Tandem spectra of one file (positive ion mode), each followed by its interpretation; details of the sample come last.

{"spectrum": "S1", "precursor_mz": 304.1758, "precursor_charge": "1+", "ions": [[149.0963,6,"C10H13O+"],[159.0807,7,"C11H11O+"],[163.0755,5,"C10H11O2+"],[177.0912,33,"C11H13O2+"],[187.0756,8,"C12H11O2+"],[195.1018,4,"C11H15O3+"],[205.0862,17,"C12H13O3+ (C2H13NO3 lost)"],[209.1175,20,"C12H17O3+ (C2H9NO3 lost)"],[223.0968,14,"C12H15O4+ (C2H11NO2 lost)"],[237.1125,100,"C13H17O4+ (CH9NO2 lost)"],[255.1231,4,"C13H19O5+ (CH7NO lost)"],[269.1386,9,"C14H21O5+ (H2O + NH3 lost)"],[287.1494,5,"C14H23O6+ (NH3 lost)"]]}
ID: Likely formula C14H22O6 ([M+NH4]+, ion C14H26NO6+). Estimated probability 0.97. It comes off at 404 s.

{"spectrum": "S2", "precursor_mz": 346.1861, "precursor_charge": "1+", "ions": [[99.0442,6,"C5H7O2+"],[131.0856,13,"C10H11+"],[133.1014,6,"C10H13+"],[145.1013,7,"C11H13+"],[149.0963,10,"C10H13O+"],[159.0806,9,"C11H11O+"],[161.0963,15,"C11H13O+"],[167.0705,11,"C9H11O3+"],[173.0964,11,"C12H13O+"],[175.1118,8,"C12H15O+"],[177.0912,34,"C11H13O2+"],[187.0755,8,"C12H11O2+"],[191.1069,18],[201.0912,16,"C13H13O2+"],[203.1068,7,"C13H15O2+"],[205.0862,68],[205.1198,6],[209.1172,15,"C12H17O3+"],[216.1658,6],[219.1018,28,"C13H15O3+"],[223.1322,8,"C13H19O3+"],[229.0863,10,"C14H13O3+"],[230.1862,10],[231.1898,11],[233.1179,11,"C14H17O3+"],[237.1124,29,"C13H17O4+"],[247.0967,41,"C14H15O4+ (C2H13NO3 lost)"],[251.1281,32,"C14H19O4+ (C2H9NO3 lost)"],[265.1074,12,"C14H17O5+ (C2H11NO2 lost)"],[269.1387,6,"C14H21O5+ (C2H7NO2 lost)"],[279.1230,100,"C15H19O5+ (CH9NO2 lost)"],[283.1546,6,"C15H23O5+ (CH5NO2 lost)"],[297.1335,31,"C15H21O6+ (CH7NO lost)"],[311.1505,8],[315.1442,11,"C15H23O7+ (CH5N lost)"],[329.1635,6]]}
ID: Likely formula C16H24O7 ([M+NH4]+, ion C16H28NO7+). Estimated probability 0.99. It comes off at 421 s.

{"spectrum": "S3", "precursor_mz": 396.2231, "precursor_charge": "1+", "ions": [[109.0649,13,"C7H9O+"],[117.0547,16,"C5H9O3+"],[137.0598,100,"C8H9O2+"],[169.0861,31,"C9H13O3+"],[187.0967,7,"C9H15O4+"],[201.1122,49,"C10H17O4+"],[213.1117,8,"C11H17O4+"],[361.1647,6],[379.1756,4]]}
ID: Likely formula C17H30O9 ([M+NH4]+, ion C17H34NO9+). Estimated probability 0.91. It comes off at 427 s.

{"spectrum": "S4", "precursor_mz": 305.1385, "precursor_charge": "1+", "ions": [[91.0543,26,"C7H7+"],[93.0700,33,"C7H9+"],[95.0492,29,"C6H7O+"],[95.0856,14,"C7H11+"],[105.0700,15,"C8H9+"],[107.0857,18,"C8H11+"],[109.0649,19,"C7H9O+"],[121.0649,100,"C8H9O+"],[135.0805,29,"C9H11O+"],[137.0598,16,"C8H9O2+"],[143.0857,23,"C11H11+"],[151.0754,16,"C9H11O2+"],[157.1014,29,"C12H13+"],[167.0855,23,"C13H11+"],[171.0806,25,"C12H11O+"],[173.0962,23,"C12H13O+"],[181.1012,17,"C14H13+"],[185.0963,59,"C13H13O+"],[195.0808,16,"C14H11O+"],[199.1118,30,"C14H15O+"],[201.1276,19,"C14H17O+"],[203.1068,16,"C13H15O2+"],[209.0967,17,"C15H13O+ (C2H8O4 lost)"],[213.0911,35,"C14H13O2+ (C3H8O3 lost)"],[227.1070,33,"C15H15O2+ (C2H6O3 lost)"],[229.1225,17,"C15H17O2+ (C2H4O3 lost)"],[231.1021,17,"C14H15O3+ (C3H6O2 lost)"],[245.1178,23,"C15H17O3+ (C2H4O2 lost)"],[245.1541,21],[247.1332,14,"C15H19O3+ (C2H2O2 lost)"],[255.1011,17,"C16H15O3+ (CH6O2 lost)"],[259.1696,15],[273.0874,57],[287.1288,19,"C17H19O4+ (H2O lost)"],[287.1646,32],[305.1395,30,"C17H21O5+ (precursor)"]]}
ID: Ion formula C17H21O5+; adduct and structure open. Estimated probability 1.00. It comes off at 443 s.

{"spectrum": "S5", "precursor_mz": 307.2117, "precursor_charge": "1+", "ions": [[81.0701,6,"C6H9+"],[83.0857,16,"C6H11+"],[89.0598,14,"C4H9O2+"],[97.1013,72,"C7H13+"],[107.0857,11,"C8H11+"],[109.1013,7,"C8H13+"],[111.0806,7,"C7H11O+"],[125.0962,100,"C8H13O+"],[133.0861,12,"C6H13O3+"],[135.0806,4,"C9H11O+"],[145.1014,5,"C11H13+"],[149.0963,28,"C10H13O+"],[151.0969,6,"C6H15O4+"],[151.1119,21,"C10H15O+"],[157.1225,81,"C9H17O2+"],[159.1170,8,"C12H15+"],[169.1224,12],[171.1170,6],[173.0962,4],[177.0913,6],[183.1381,5],[185.1326,6],[187.1119,7],[203.1434,11,"C14H19O+"],[229.1223,5],[243.1747,6],[247.1332,5],[261.1851,10],[289.1437,4],[289.1800,10]]}
ID: Likely formula C15H30O6 ([M+H]+, ion C15H31O6+). Estimated probability 0.97. It comes off at 446 s.

{"spectrum": "S6", "precursor_mz": 323.1492, "precursor_charge": "1+", "ions": [[97.0650,41,"C6H9O+"],[107.0857,36,"C8H11+"],[109.0650,62,"C7H9O+"],[119.0855,39,"C9H11+"],[125.0598,44,"C7H9O2+"],[127.0756,38,"C7H11O2+"],[133.1014,35,"C10H13+"],[145.1014,38,"C11H13+"],[151.0757,78,"C9H11O2+"],[155.1068,46,"C9H15O2+"],[157.1013,43,"C12H13+"],[159.1171,41,"C12H15+"],[161.0964,40,"C11H13O+"],[171.1169,36,"C13H15+"],[175.1122,40,"C12H15O+"],[181.0861,62,"C10H13O3+"],[185.0965,43,"C13H13O+"],[189.0913,50,"C12H13O2+"],[199.1121,40,"C14H15O+"],[203.1067,70,"C13H15O2+"],[213.0917,37,"C14H13O2+"],[217.0870,38,"C13H13O3+"],[217.1228,54,"C14H17O2+"],[231.1020,100,"C14H15O3+ (C3H8O3 lost)"],[231.1376,39,"C15H19O2+ (C2H4O4 lost)"],[245.1174,83,"C15H17O3+ (C2H6O3 lost)"],[245.1539,56,"C16H21O2+ (CH2O4 lost)"],[249.1121,56,"C14H17O4+ (C3H6O2 lost)"],[263.1281,72,"C15H19O4+ (C2H4O2 lost)"],[273.1124,46,"C16H17O4+ (CH6O2 lost)"],[287.1643,43],[291.1230,88,"C16H19O5+ (CH4O lost)"],[305.1383,43,"C17H21O5+ (H2O lost)"],[305.1750,71],[306.1778,35],[323.1485,96,"C17H23O6+ (precursor)"]]}
ID: Likely formula C17H22O6 ([M+H]+, ion C17H23O6+). Estimated probability 0.82. It comes off at 450 s.

{"spectrum": "S7", "precursor_mz": 676.4116, "precursor_charge": "1+", "ions": [[89.0598,14,"C4H9O2+"],[97.0649,8,"C6H9O+"],[106.0652,11],[117.0547,58,"C5H9O3+"],[129.0911,100,"C7H13O2+"],[132.0446,5],[133.0860,8,"C6H13O3+"],[141.0911,26,"C8H13O2+"],[161.0812,5,"C7H13O4+"],[225.1027,7]]}
ID: Likely formula C30H58O15 ([M+NH4]+, ion C30H62NO15+). Estimated probability 0.99. It comes off at 453 s.

{"spectrum": "S8", "precursor_mz": 544.3690, "precursor_charge": "1+", "ions": [[81.0701,9,"C6H9+"],[83.0857,21,"C6H11+"],[87.0443,16,"C4H7O2+"],[89.0598,67,"C4H9O2+"],[93.0700,7,"C7H9+"],[95.0493,7,"C6H7O+"],[95.0856,7,"C7H11+"],[97.1013,36,"C7H13+"],[99.0441,10,"C5H7O2+"],[103.0391,45,"C4H7O3+"],[105.0701,7,"C8H9+"],[107.0857,14,"C8H11+"],[109.0649,7,"C7H9O+"],[109.1013,6,"C8H13+"],[111.0806,15,"C7H11O+"],[117.0548,7,"C5H9O3+"],[117.0914,6,"C6H13O2+"],[119.0857,7,"C9H11+"],[121.0650,6,"C8H9O+"],[121.1011,7,"C9H13+"],[123.0807,6,"C8H11O+"],[125.0963,68,"C8H13O+"],[131.0705,7,"C6H11O3+"],[133.0860,52,"C6H13O3+"],[135.0809,6,"C9H11O+"],[143.1068,20,"C8H15O2+"],[145.1013,6,"C11H13+"],[151.0759,6,"C9H11O2+"],[155.0713,5,"C8H11O3+"],[155.1068,67,"C9H15O2+"],[157.1225,100,"C9H17O2+"],[167.0706,6,"C9H11O3+"],[169.1225,16,"C10H17O2+"],[177.0902,5],[177.1125,17,"C8H17O4+"],[371.2280,13,"C16H35O9+"]]}
ID: Likely formula C25H50O11 ([M+NH4]+, ion C25H54NO11+). Estimated probability 0.97. It comes off at 457 s.

{"spectrum": "S9", "precursor_mz": 181.1224, "precursor_charge": "1+", "ions": [[79.0545,2,"C6H7+"],[81.0702,2,"C6H9+"],[91.0544,1,"C7H7+ (C4H10O2 lost)"],[93.0700,5,"C7H9+ (C4H8O2 lost)"],[95.0857,5,"C7H11+ (C4H6O2 lost)"],[105.0701,1,"C8H9+ (C3H8O2 lost)"],[107.0493,1,"C7H7O+ (C4H10O lost)"],[107.0857,11,"C8H11+ (C3H6O2 lost)"],[109.0648,1,"C7H9O+ (C4H8O lost)"],[119.0857,2,"C9H11+ (C2H6O2 lost)"],[121.0649,5,"C8H9O+ (C3H8O lost)"],[121.1013,10,"C9H13+ (C2H4O2 lost)"],[123.0806,2,"C8H11O+ (C3H6O lost)"],[125.0599,3,"C7H9O2+ (C4H8 lost)"],[135.0810,1,"C9H11O+ (C2H6O lost)"],[135.1170,20,"C10H15+ (CH2O2 lost)"],[139.0756,4,"C8H11O2+ (C3H6 lost)"],[145.1014,5,"C11H13+ (2 H2O lost)"],[149.0963,8,"C10H13O+ (CH4O lost)"],[153.1277,1,"C10H17O+ (CO lost)"],[163.1120,18,"C11H15O+ (H2O lost)"],[181.1225,100,"C11H17O2+ (precursor)"]]}
ID: Ion formula C11H17O2+; adduct and structure open. Likely class: Benzofurans. Estimated probability 1.00. It comes off at 468 s.

{"spectrum": "S10", "precursor_mz": 307.2115, "precursor_charge": "1+", "ions": [[89.0598,26,"C4H9O2+"],[95.0856,31,"C7H11+"],[97.0649,36,"C6H9O+"],[99.0442,69,"C5H7O2+"],[107.0856,27,"C8H11+"],[109.0649,22,"C7H9O+"],[111.0806,27,"C7H11O+"],[113.0962,29,"C7H13O+"],[119.0857,22,"C9H11+"],[121.1011,18,"C9H13+"],[125.0962,22,"C8H13O+"],[133.1013,20,"C10H13+"],[135.0805,19,"C9H11O+"],[145.1013,24,"C11H13+"],[149.0963,19,"C10H13O+"],[155.0706,48,"C8H11O3+"],[155.1068,68,"C9H15O2+"],[159.1170,29,"C12H15+"],[161.0961,20,"C11H13O+"],[169.1225,76],[173.0963,21],[187.1119,30],[189.1276,100,"C13H17O+"],[191.1069,23,"C12H15O2+"],[195.1014,22],[205.1225,33,"C13H17O2+"],[215.1071,21],[229.1227,32],[231.1382,74],[233.1174,25],[247.1328,29],[249.1487,60],[271.1694,24],[275.1282,29],[289.1441,20],[289.1800,56]]}
ID: Ion formula C15H31O6+; adduct and structure open. This ion alone may not settle the call. Estimated probability 0.97. It comes off at 474 s.

{"spectrum": "S11", "precursor_mz": 316.2121, "precursor_charge": "1+", "ions": [[95.0856,8,"C7H11+"],[97.0649,13,"C6H9O+"],[113.0962,23,"C7H13O+"],[155.1068,100,"C9H15O2+"],[267.1233,5]]}
ID: Likely formula C16H26O5 ([M+NH4]+, ion C16H30NO5+). Estimated probability 0.94. It comes off at 474 s.

{"spectrum": "S12", "precursor_mz": 588.3958, "precursor_charge": "1+", "ions": [[79.0546,4,"C6H7+"],[81.0701,5,"C6H9+"],[83.0858,7,"C6H11+"],[89.0599,38,"C4H9O2+"],[95.0493,5,"C6H7O+"],[97.1014,38,"C7H13+"],[99.0443,6,"C5H7O2+"],[104.1071,4],[107.0856,10,"C8H11+"],[109.0648,4,"C7H9O+"],[125.0963,71,"C8H13O+"],[133.0861,28,"C6H13O3+"],[157.1226,100,"C9H17O2+"],[169.1225,29,"C10H17O2+"],[177.1123,7,"C8H17O4+"],[184.0740,4],[415.2553,5,"C18H39O10+"]]}
ID: Likely formula C27H54O12 ([M+NH4]+, ion C27H58NO12+). Estimated probability 0.97. It comes off at 477 s.

{"spectrum": "S13", "precursor_mz": 338.2539, "precursor_charge": "1+", "ions": [[81.0701,8,"C6H9+"],[89.0598,12,"C4H9O2+"],[93.0699,6,"C7H9+"],[95.0856,5,"C7H11+"],[97.0649,6,"C6H9O+"],[97.1013,4,"C7H13+"],[111.1169,7,"C8H15+"],[121.1013,17,"C9H13+"],[139.1119,78,"C9H15O+"],[151.0967,22,"C6H15O4+"],[171.1381,100,"C10H19O2+"],[261.1853,6],[303.1594,9],[321.1700,17],[321.2064,6]]}
ID: Likely formula C16H32O6 ([M+NH4]+, ion C16H36NO6+). Estimated probability 0.99. It comes off at 483 s.

{"spectrum": "S14", "precursor_mz": 518.3479, "precursor_charge": "1+", "ions": [[79.0546,14,"C6H7+"],[81.0702,9,"C6H9+"],[91.0543,15,"C7H7+"],[93.0701,13,"C7H9+"],[95.0493,11,"C6H7O+"],[95.0858,11,"C7H11+"],[105.0701,14,"C8H9+"],[107.0493,8,"C7H7O+"],[107.0858,17,"C8H11+"],[109.0651,9,"C7H9O+"],[111.0442,20,"C6H7O2+"],[117.0701,11,"C9H9+"],[119.0857,12,"C9H11+"],[121.0652,8,"C8H9O+"],[131.0858,11,"C10H11+"],[133.1015,16,"C10H13+"],[135.0805,9,"C9H11O+"],[139.0753,7,"C8H11O2+"],[145.1014,12,"C11H13+"],[153.0551,14,"C8H9O3+"],[159.0802,7,"C11H11O+"],[159.1172,7,"C12H15+"],[167.0707,10,"C9H11O3+"],[169.1016,8,"C13H13+"],[171.1168,10,"C13H15+"],[173.0957,7,"C12H13O+"],[177.0915,8,"C11H13O2+"],[191.1064,7,"C12H15O2+"],[197.1329,9,"C15H17+"],[219.1020,22,"C13H15O3+"],[237.1104,7],[245.1166,7,"C15H17O3+"],[405.1830,15],[423.1918,7],[500.3377,26,"C30H46NO5+ (H2O lost)"],[518.3488,100,"C30H48NO6+ (precursor)"]]}
ID: Ion formula C30H48NO6+; adduct and structure open. Estimated probability 0.98. It comes off at 487 s.

{"spectrum": "S15", "precursor_mz": 408.2231, "precursor_charge": "1+", "ions": [[83.0494,5,"C5H7O+"],[111.0442,22,"C6H7O2+"],[115.0755,12,"C6H11O2+"],[129.0547,6,"C6H9O3+"],[143.0705,14,"C7H11O3+"],[155.0704,28,"C8H11O3+"],[161.0811,10,"C7H13O4+"],[187.0967,100,"C9H15O4+"],[217.1067,5,"C10H17O5+"],[249.1333,5,"C11H21O6+"]]}
ID: Likely formula C18H30O9 ([M+NH4]+, ion C18H34NO9+). Likely class: Carboxylic acids and derivatives. Estimated probability 0.99. It comes off at 503 s.
Ranked candidates for C18H30O9 [M+NH4]+: COC(=O)CCCCC(=O)OCCOCCOC(=O)CCCCC(=O)OC (in silico) 16%; CCCC(C(=O)OC)C(=O)OCCOCCOC(=O)C(CCC)C(=O)OC 5%; COC(=O)C(C(=O)OCCOCCOC(=O)C(C(=O)OC)C(C)C)C(C)C 5%; not listed 74%

{"spectrum": "S16", "precursor_mz": 338.2538, "precursor_charge": "1+", "ions": [[81.0701,13,"C6H9+"],[89.0598,12,"C4H9O2+"],[93.0700,6,"C7H9+"],[95.0856,7,"C7H11+"],[97.0649,7,"C6H9O+"],[97.1013,6,"C7H13+"],[111.1169,9,"C8H15+"],[121.1013,21,"C9H13+"],[133.0861,16,"C6H13O3+"],[139.1119,99,"C9H15O+"],[151.0967,9,"C6H15O4+"],[171.1382,100,"C10H19O2+"],[183.1381,11,"C11H19O2+"],[243.1384,6],[303.1591,5],[321.1698,8]]}
ID: Likely formula C16H32O6 ([M+NH4]+, ion C16H36NO6+). Estimated probability 0.99. It comes off at 504 s.

{"spectrum": "S17", "precursor_mz": 568.4208, "precursor_charge": "1+", "ions": [[81.0702,3,"C6H9+"],[89.0598,3],[93.0700,3,"C7H9+"],[95.0857,10,"C7H11+"],[99.0442,29,"C5H7O2+"],[105.0699,2,"C8H9+"],[107.0857,4,"C8H11+"],[109.1013,2,"C8H13+"],[110.0966,4,"C7H12N+"],[116.0708,3,"C5H10NO2+"],[119.0858,4,"C9H11+"],[121.1014,3,"C9H13+"],[123.0805,3,"C8H11O+"],[133.0864,2],[133.1014,4,"C10H13+"],[135.1168,2,"C10H15+"],[138.0915,3,"C8H12NO+"],[147.1172,2,"C11H15+"],[159.1171,2,"C12H15+"],[170.1178,13,"C9H16NO2+"],[210.1493,2,"C12H20NO2+"],[224.1648,2,"C13H22NO2+"],[225.1967,4],[226.2002,2],[238.1805,5,"C14H24NO2+"],[280.2270,2,"C17H30NO2+"],[298.2381,2,"C17H32NO3+"],[308.2229,5,"C18H30NO3+"],[326.2330,7,"C18H32NO4+"],[444.3475,4],[462.3584,4,"C28H48NO4+"],[480.3701,2,"C28H50NO5+ (C4H8O2 lost)"],[532.3999,8,"C32H54NO5+ (2 H2O lost)"],[536.3949,3,"C31H54NO6+ (CH4O lost)"],[550.4113,24,"C32H56NO6+ (H2O lost)"],[568.4218,100,"C32H58NO7+ (precursor)"]]}
ID: Ion formula C32H58NO7+; adduct and structure open. Estimated probability 0.99. It comes off at 505 s.

{"spectrum": "S18", "precursor_mz": 442.2441, "precursor_charge": "1+", "ions": [[81.0701,46,"C6H9+"],[89.0597,38,"C4H9O2+"],[93.0700,37,"C7H9+"],[95.0493,36,"C6H7O+"],[105.0701,37,"C8H9+"],[107.0856,48,"C8H11+"],[109.0647,44,"C7H9O+"],[119.0856,39,"C9H11+"],[121.1013,37,"C9H13+"],[133.1011,45,"C10H13+"],[135.0805,42,"C9H11O+"],[145.1013,45,"C11H13+"],[147.0805,34,"C10H11O+"],[149.0963,37,"C10H13O+"],[157.1014,35,"C12H13+"],[159.1176,37,"C12H15+"],[161.0961,34,"C11H13O+"],[187.1118,43,"C13H15O+"],[255.1382,44],[269.1537,52],[283.1331,43],[287.1645,37],[297.1488,55,"C19H21O3+"],[315.1591,57,"C19H23O4+"],[325.1440,34,"C20H21O4+"],[329.1752,62,"C20H25O4+"],[333.1703,49,"C19H25O5+"],[343.1546,55,"C20H23O5+ (C2H13NO3 lost)"],[347.1858,44,"C20H27O5+ (C2H9NO3 lost)"],[357.1700,52,"C21H25O5+ (CH11NO3 lost)"],[361.1648,44,"C20H25O6+ (C2H11NO2 lost)"],[375.1802,100,"C21H27O6+ (CH9NO2 lost)"],[389.1956,41,"C22H29O6+ (2 H2O + NH3 lost)"],[393.1527,41],[393.1962,83],[407.2105,81]]}
ID: Likely formula C22H32O8 ([M+NH4]+, ion C22H36NO8+). Estimated probability 0.97. It comes off at 510 s.

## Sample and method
Source given for the study: Ocean Environmental Samples
Acquired on: Q Exactive
Sample metadata: method: Q Exactive
Dataset: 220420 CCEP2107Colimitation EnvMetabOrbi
